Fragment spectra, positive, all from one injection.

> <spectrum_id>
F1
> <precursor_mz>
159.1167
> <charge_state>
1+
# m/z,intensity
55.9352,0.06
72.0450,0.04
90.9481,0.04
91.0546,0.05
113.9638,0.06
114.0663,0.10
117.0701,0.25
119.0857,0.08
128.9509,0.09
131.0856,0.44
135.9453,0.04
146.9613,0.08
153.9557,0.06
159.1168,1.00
The ion is C12H15+. RT 4 s.
Peak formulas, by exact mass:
  91.0546: C7H7+ loss of C5H8
  117.0701: C9H9+ loss of C3H6
  119.0857: C9H11+ loss of C3H4
  131.0856: C10H11+ loss of C2H4
  159.1168: C12H15+ precursor

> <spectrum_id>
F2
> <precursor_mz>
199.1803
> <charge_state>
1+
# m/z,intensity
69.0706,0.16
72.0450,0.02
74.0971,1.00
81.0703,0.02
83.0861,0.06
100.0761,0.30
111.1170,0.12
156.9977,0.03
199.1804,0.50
C11H23N2O+; most likely C11H22N2O as [M+H]+. No structure assigned. RT 10 s.
Possible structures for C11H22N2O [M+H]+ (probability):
  3-cyclohexyl-1,1-diethylurea, CCN(CC)C(=O)NC1CCCCC1 (0.20)
  other (0.80)
Peak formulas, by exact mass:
  69.0706: C5H9+
  74.0971: C4H12N+
  83.0861: C6H11+
  100.0761: C5H10NO+ loss of C6H13N
  111.1170: C8H15+ loss of C3H8N2O
  199.1804: C11H23N2O+ precursor

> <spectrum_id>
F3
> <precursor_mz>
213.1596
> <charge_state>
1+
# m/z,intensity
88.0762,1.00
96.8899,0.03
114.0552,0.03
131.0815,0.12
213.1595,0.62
C11H21N2O2+; most likely C11H20N2O2 as [M+H]+. No structure assigned. RT 13 s.
Possible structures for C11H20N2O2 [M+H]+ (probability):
  N-cyclohexylmorpholine-4-carboxamide, O=C(NC1CCCCC1)N1CCOCC1 (0.25)
  other (0.75)
Peak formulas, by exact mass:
  88.0762: C4H10NO+
  131.0815: C5H11N2O2+ loss of C6H10
  213.1595: C11H21N2O2+ precursor

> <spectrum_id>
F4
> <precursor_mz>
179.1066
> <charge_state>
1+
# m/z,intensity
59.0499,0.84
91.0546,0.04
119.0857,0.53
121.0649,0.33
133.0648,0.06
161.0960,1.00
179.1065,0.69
C11H15O2+; most likely C11H14O2 as [M+H]+. No structure assigned. Likely class: Organooxygen compounds. RT 33 s.
Possible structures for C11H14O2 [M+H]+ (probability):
  1-[4-(2-hydroxypropan-2-yl)phenyl]ethanone, CC(=O)c1ccc(C(C)(C)O)cc1 (0.31)
  1-[3-(2-hydroxypropan-2-yl)phenyl]ethanone, CC(=O)c1cccc(C(C)(C)O)c1 (0.08)
  other (0.61)
Peak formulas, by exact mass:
  59.0499: C3H7O+
  91.0546: C7H7+ loss of C4H8O2
  119.0857: C9H11+ loss of C2H4O2
  121.0649: C8H9O+ loss of C3H6O
  133.0648: C9H9O+ loss of C2H6O
  161.0960: C11H13O+ loss of H2O
  179.1065: C11H15O2+ precursor

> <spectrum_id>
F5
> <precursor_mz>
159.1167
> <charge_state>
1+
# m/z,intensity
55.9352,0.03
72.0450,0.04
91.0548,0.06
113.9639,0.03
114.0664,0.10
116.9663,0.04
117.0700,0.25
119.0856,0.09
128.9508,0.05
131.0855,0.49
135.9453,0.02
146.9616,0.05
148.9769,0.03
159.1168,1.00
The ion is C12H15+. RT 36 s.
Peak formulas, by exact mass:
  91.0548: C7H7+ loss of C5H8
  117.0700: C9H9+ loss of C3H6
  119.0856: C9H11+ loss of C3H4
  131.0855: C10H11+ loss of C2H4
  159.1168: C12H15+ precursor

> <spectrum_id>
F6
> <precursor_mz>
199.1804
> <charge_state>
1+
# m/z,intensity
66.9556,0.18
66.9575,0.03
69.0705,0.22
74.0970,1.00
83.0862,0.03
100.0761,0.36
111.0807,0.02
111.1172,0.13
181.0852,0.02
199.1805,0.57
C11H23N2O+; most likely C11H22N2O as [M+H]+. No structure assigned. Likely class: Organic carbonic acids and derivatives. RT 44 s.
Possible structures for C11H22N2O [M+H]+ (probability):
  3-cyclohexyl-1,1-diethylurea, CCN(CC)C(=O)NC1CCCCC1 (0.20)
  other (0.80)
Peak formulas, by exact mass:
  69.0705: C5H9+
  74.0970: C4H12N+
  100.0761: C5H10NO+ loss of C6H13N
  111.1172: C8H15+ loss of C3H8N2O
  199.1805: C11H23N2O+ precursor

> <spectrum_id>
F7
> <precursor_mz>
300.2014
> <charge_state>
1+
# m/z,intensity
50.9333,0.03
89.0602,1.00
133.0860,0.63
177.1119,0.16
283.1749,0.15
[M+NH4]+ of C12H26O7: Hexaethylene glycol, OCCOCCOCCOCCOCCOCCO, or an isomer much like it. Likely class: Organooxygen compounds. RT 59 s.
Possible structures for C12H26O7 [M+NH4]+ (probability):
  Hexaethylene glycol, OCCOCCOCCOCCOCCOCCO (0.47)
  other (0.53)
Peak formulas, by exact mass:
  89.0602: C4H9O2+
  133.0860: C6H13O3+
  283.1749: C12H27O7+ loss of NH3

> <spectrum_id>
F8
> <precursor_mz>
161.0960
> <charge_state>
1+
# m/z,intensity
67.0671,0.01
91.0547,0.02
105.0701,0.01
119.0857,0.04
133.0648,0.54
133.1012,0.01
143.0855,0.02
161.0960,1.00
The ion is C11H13O+. RT 63 s.
Peak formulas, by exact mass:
  119.0857: C9H11+ loss of C2H2O
  133.0648: C9H9O+ loss of C2H4
  161.0960: C11H13O+ precursor

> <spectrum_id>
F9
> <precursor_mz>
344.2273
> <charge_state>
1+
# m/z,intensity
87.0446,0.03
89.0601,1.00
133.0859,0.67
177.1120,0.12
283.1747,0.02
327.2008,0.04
[M+NH4]+ of C14H30O8: heptaethylene glycol, OCCOCCOCCOCCOCCOCCOCCO, or an isomer much like it. Likely class: Organooxygen compounds. RT 63 s.
Possible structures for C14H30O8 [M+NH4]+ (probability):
  heptaethylene glycol, OCCOCCOCCOCCOCCOCCOCCO (0.48)
  other (0.52)
Peak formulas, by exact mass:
  89.0601: C4H9O2+
  133.0859: C6H13O3+
  177.1120: C8H17O4+

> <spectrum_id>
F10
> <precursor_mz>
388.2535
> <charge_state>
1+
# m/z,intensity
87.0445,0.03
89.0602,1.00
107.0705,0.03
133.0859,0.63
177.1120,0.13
[M+NH4]+ of C16H34O9: Octaethylene glycol, OCCOCCOCCOCCOCCOCCOCCOCCO, or an isomer much like it. Likely class: Organooxygen compounds. RT 64 s.
Possible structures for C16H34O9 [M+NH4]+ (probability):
  Octaethylene glycol, OCCOCCOCCOCCOCCOCCOCCOCCO (0.46)
  other (0.54)
Peak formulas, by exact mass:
  89.0602: C4H9O2+
  133.0859: C6H13O3+
  177.1120: C8H17O4+

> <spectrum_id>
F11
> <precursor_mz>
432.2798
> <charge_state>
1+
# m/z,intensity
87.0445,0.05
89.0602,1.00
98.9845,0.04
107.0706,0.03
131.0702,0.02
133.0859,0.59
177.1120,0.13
[M+NH4]+ of C18H38O10: Nonaethylene glycol, OCCOCCOCCOCCOCCOCCOCCOCCOCCO, or an isomer much like it. Likely class: Organooxygen compounds. RT 64 s.
Possible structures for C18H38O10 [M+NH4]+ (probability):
  Nonaethylene glycol, OCCOCCOCCOCCOCCOCCOCCOCCOCCO (0.43)
  other (0.57)
Peak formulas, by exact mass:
  87.0445: C4H7O2+
  89.0602: C4H9O2+
  133.0859: C6H13O3+
  177.1120: C8H17O4+

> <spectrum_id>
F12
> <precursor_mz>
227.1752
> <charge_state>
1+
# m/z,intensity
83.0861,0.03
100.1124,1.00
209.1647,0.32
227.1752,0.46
The ion is C12H23N2O2+. RT 68 s.
Peak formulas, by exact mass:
  100.1124: C6H14N+
  209.1647: C12H21N2O+ loss of H2O
  227.1752: C12H23N2O2+ precursor

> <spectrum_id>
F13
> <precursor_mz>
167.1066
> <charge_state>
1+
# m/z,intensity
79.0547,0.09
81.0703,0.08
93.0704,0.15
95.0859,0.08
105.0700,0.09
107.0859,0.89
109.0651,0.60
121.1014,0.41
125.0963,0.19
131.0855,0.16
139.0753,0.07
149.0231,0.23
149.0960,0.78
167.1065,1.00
The ion is C10H15O2+. May be an in-source fragment. RT 72 s.
Peak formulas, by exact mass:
  79.0547: C6H7+ loss of C4H8O2
  81.0703: C6H9+ loss of C4H6O2
  93.0704: C7H9+ loss of C3H6O2
  95.0859: C7H11+ loss of C3H4O2
  105.0700: C8H9+ loss of C2H6O2
  107.0859: C8H11+ loss of C2H4O2
  109.0651: C7H9O+ loss of C3H6O
  121.1014: C9H13+ loss of CH2O2
  125.0963: C8H13O+ loss of C2H2O
  131.0855: C10H11+ loss of 2 H2O
  139.0753: C8H11O2+ loss of C2H4
  149.0960: C10H13O+ loss of H2O
  167.1065: C10H15O2+ precursor

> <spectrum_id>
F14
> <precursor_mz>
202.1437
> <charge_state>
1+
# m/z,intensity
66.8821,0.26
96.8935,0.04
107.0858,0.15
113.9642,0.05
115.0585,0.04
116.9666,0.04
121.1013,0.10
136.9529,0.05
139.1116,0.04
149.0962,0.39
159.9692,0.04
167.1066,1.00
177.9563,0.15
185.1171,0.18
C10H20NO3+; most likely C10H16O3 as [M+NH4]+. No structure assigned. RT 75 s.
Possible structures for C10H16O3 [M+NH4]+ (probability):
  CC(=O)CCCCC1CCC(=O)O1 (in silico) (0.17)
  CC(=O)CCC1CC(=O)OC1(C)C (0.03)
  6,6-dimethyl-5-(2-oxopropyl)oxan-2-one, CC(=O)CC1CCC(=O)OC1(C)C (0.03)
  other (0.77)
Peak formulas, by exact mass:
  107.0858: C8H11+ loss of C2H9NO3
  121.1013: C9H13+ loss of CH7NO3
  149.0962: C10H13O+ loss of 2 H2O + NH3
  167.1066: C10H15O2+ loss of H2O + NH3
  185.1171: C10H17O3+ loss of NH3

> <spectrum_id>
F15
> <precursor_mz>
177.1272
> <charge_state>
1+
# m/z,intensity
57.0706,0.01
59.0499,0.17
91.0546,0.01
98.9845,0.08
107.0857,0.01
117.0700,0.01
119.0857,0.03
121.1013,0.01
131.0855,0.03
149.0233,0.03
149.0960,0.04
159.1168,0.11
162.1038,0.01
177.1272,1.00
The ion is C12H17O+. RT 98 s.
Peak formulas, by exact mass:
  57.0706: C4H9+
  59.0499: C3H7O+
  91.0546: C7H7+ loss of C5H10O
  107.0857: C8H11+ loss of C4H6O
  117.0700: C9H9+ loss of C3H8O
  119.0857: C9H11+ loss of C3H6O
  131.0855: C10H11+ loss of C2H6O
  149.0960: C10H13O+ loss of C2H4
  159.1168: C12H15+ loss of H2O
  177.1272: C12H17O+ precursor

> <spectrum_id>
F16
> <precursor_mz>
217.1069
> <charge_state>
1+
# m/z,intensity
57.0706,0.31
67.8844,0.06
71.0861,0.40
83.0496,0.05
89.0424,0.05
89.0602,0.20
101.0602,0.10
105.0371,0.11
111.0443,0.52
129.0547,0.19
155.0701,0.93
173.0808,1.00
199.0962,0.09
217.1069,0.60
The ion is C10H17O5+. RT 98 s.
Peak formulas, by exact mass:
  57.0706: C4H9+
  71.0861: C5H11+
  83.0496: C5H7O+
  89.0602: C4H9O2+
  101.0602: C5H9O2+
  111.0443: C6H7O2+
  129.0547: C6H9O3+ loss of C4H8O2
  155.0701: C8H11O3+ loss of C2H6O2
  173.0808: C8H13O4+ loss of C2H4O
  199.0962: C10H15O4+ loss of H2O
  217.1069: C10H17O5+ precursor

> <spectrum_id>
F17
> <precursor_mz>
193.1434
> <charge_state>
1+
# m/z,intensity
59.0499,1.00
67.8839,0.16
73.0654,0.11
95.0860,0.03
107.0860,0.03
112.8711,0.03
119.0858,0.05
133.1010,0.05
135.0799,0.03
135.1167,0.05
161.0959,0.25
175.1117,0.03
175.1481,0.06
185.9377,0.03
C9H21O4+; most likely C9H20O4 as [M+H]+. No structure assigned. Likely class: Organooxygen compounds. RT 101 s.
Possible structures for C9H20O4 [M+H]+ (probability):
  2-[2-(2-hydroxypropoxy)propoxy]propan-1-ol, CC(O)COC(C)COC(C)CO (0.22)
  3-[3-(3-hydroxypropoxy)propoxy]propan-1-ol, OCCCOCCCOCCCO (0.08)
  1-[2-(2-hydroxypropoxy)propoxy]propan-2-ol, CC(O)COCC(C)OCC(C)O (0.03)
  other (0.67)
Peak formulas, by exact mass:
  59.0499: C3H7O+
  73.0654: C4H9O+

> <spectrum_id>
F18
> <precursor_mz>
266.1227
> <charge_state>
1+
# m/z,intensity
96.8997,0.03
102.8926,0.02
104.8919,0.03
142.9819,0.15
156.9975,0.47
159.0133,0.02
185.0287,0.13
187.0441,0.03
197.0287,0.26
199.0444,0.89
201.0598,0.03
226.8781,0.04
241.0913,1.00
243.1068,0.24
Unassigned. RT 107 s.

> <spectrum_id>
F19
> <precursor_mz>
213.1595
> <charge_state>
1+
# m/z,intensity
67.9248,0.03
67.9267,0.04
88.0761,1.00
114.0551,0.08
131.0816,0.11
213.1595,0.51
C11H21N2O2+; most likely C11H20N2O2 as [M+H]+. No structure assigned. Likely class: Oxazinanes. RT 117 s.
Possible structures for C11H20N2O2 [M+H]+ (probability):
  N-cyclohexylmorpholine-4-carboxamide, O=C(NC1CCCCC1)N1CCOCC1 (0.24)
  other (0.76)
Peak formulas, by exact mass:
  88.0761: C4H10NO+
  114.0551: C5H8NO2+ loss of C6H13N
  131.0816: C5H11N2O2+ loss of C6H10
  213.1595: C11H21N2O2+ precursor

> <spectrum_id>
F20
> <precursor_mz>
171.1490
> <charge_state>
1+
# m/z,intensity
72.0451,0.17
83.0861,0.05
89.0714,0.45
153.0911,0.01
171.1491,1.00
C9H19N2O+; most likely C9H18N2O as [M+H]+. No structure assigned. RT 129 s.
Possible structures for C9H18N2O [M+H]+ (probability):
  3-Cyclohexyl-1,1-dimethylurea, CN(C)C(=O)NC1CCCCC1 (0.14)
  other (0.86)
Peak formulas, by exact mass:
  72.0451: C3H6NO+ loss of C6H13N
  83.0861: C6H11+ loss of C3H8N2O
  89.0714: C3H9N2O+ loss of C6H10
  171.1491: C9H19N2O+ precursor

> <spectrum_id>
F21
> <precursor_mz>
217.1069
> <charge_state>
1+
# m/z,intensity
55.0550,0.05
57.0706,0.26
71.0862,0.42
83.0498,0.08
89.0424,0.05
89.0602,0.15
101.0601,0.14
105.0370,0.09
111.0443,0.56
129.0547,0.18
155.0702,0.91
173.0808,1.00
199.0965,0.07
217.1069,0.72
The ion is C10H17O5+. RT 131 s.
Peak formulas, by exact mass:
  55.0550: C4H7+
  57.0706: C4H9+
  71.0862: C5H11+
  83.0498: C5H7O+
  89.0602: C4H9O2+
  101.0601: C5H9O2+
  111.0443: C6H7O2+
  129.0547: C6H9O3+ loss of C4H8O2
  155.0702: C8H11O3+ loss of C2H6O2
  173.0808: C8H13O4+ loss of C2H4O
  199.0965: C10H15O4+ loss of H2O
  217.1069: C10H17O5+ precursor

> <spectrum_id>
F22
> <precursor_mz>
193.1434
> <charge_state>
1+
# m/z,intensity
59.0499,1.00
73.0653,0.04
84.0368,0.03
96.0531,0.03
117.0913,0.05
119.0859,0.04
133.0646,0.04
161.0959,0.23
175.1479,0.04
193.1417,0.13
C9H21O4+; most likely C9H20O4 as [M+H]+. No structure assigned. RT 134 s.
Possible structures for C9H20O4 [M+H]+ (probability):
  2-[2-(2-hydroxypropoxy)propoxy]propan-1-ol, CC(O)COC(C)COC(C)CO (0.22)
  3-[3-(3-hydroxypropoxy)propoxy]propan-1-ol, OCCCOCCCOCCCO (0.08)
  1-[2-(2-hydroxypropoxy)propoxy]propan-2-ol, CC(O)COCC(C)OCC(C)O (0.03)
  other (0.67)
Peak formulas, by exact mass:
  59.0499: C3H7O+
  117.0913: C6H13O2+ loss of C3H8O2
  193.1417: C9H21O4+ precursor

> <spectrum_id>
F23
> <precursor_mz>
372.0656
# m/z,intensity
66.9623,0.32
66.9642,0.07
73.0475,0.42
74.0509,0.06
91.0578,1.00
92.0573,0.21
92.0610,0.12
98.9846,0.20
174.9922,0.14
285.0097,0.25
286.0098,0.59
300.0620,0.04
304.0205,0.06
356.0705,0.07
No confident match or formula. RT 149 s.

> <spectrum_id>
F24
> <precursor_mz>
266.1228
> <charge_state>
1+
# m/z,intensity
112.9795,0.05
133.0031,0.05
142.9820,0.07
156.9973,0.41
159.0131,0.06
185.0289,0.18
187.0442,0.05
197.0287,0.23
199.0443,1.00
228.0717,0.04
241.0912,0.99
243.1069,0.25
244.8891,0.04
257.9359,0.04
Unassigned. RT 175 s.

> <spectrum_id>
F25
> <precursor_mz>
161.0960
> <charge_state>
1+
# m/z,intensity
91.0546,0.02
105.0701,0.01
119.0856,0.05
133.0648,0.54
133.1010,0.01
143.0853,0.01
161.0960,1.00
The ion is C11H13O+. RT 220 s.
Peak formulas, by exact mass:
  119.0856: C9H11+ loss of C2H2O
  133.0648: C9H9O+ loss of C2H4
  161.0960: C11H13O+ precursor

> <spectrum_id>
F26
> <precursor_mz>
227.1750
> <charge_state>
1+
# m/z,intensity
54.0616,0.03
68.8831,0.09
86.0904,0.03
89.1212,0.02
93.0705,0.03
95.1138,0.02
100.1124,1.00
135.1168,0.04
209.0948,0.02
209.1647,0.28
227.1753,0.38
The ion is C12H23N2O2+. RT 220 s.
Peak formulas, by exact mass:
  100.1124: C6H14N+
  209.1647: C12H21N2O+ loss of H2O
  227.1753: C12H23N2O2+ precursor

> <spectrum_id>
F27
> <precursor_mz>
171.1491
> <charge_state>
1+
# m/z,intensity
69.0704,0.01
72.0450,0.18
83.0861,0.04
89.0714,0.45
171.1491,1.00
C9H19N2O+; most likely C9H18N2O as [M+H]+. No structure assigned. RT 224 s.
Possible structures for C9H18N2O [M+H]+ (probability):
  3-Cyclohexyl-1,1-dimethylurea, CN(C)C(=O)NC1CCCCC1 (0.14)
  other (0.86)
Peak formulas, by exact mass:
  72.0450: C3H6NO+ loss of C6H13N
  83.0861: C6H11+ loss of C3H8N2O
  89.0714: C3H9N2O+ loss of C6H10
  171.1491: C9H19N2O+ precursor

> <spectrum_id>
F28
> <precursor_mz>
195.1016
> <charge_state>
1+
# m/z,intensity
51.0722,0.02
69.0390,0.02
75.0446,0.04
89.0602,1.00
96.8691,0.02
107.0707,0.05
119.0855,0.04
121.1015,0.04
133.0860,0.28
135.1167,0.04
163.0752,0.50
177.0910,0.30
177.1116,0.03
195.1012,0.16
The ion is C11H15O3+. RT 226 s.
Peak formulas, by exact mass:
  75.0446: C3H7O2+
  107.0707: C4H11O3+ loss of C7H4
  119.0855: C9H11+ loss of C2H4O3
  121.1015: C9H13+ loss of C2H2O3
  163.0752: C10H11O2+ loss of CH4O
  177.0910: C11H13O2+ loss of H2O
  195.1012: C11H15O3+ precursor

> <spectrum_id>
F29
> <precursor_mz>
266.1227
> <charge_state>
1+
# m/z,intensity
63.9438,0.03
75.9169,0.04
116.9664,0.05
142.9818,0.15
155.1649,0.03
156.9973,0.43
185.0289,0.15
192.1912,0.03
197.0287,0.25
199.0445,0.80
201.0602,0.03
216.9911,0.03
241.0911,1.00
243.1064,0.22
Not annotated. RT 272 s.

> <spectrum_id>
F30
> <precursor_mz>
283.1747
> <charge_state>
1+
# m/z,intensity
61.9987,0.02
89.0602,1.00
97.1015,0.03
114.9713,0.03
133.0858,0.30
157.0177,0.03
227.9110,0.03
Hexaethylene glycol, OCCOCCOCCOCCOCCOCCO; C12H26O7, [M+H]+. No standard was run. Likely class: Organooxygen compounds. RT 289 s.
Possible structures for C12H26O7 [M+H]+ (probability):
  Hexaethylene glycol, OCCOCCOCCOCCOCCOCCO (0.91)
  other (0.09)
Peak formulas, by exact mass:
  89.0602: C4H9O2+ from *CCOCCO
  133.0858: C6H13O3+ from *CCOCCOCCO

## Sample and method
Acquired on: Q Exactive
Run type: blank
Dataset: MetaboLights MTBLS746 - GNPS Spatial metabolomics of in situ, host-microbe interactions (UPLC-MS/MS assay)
MassIVE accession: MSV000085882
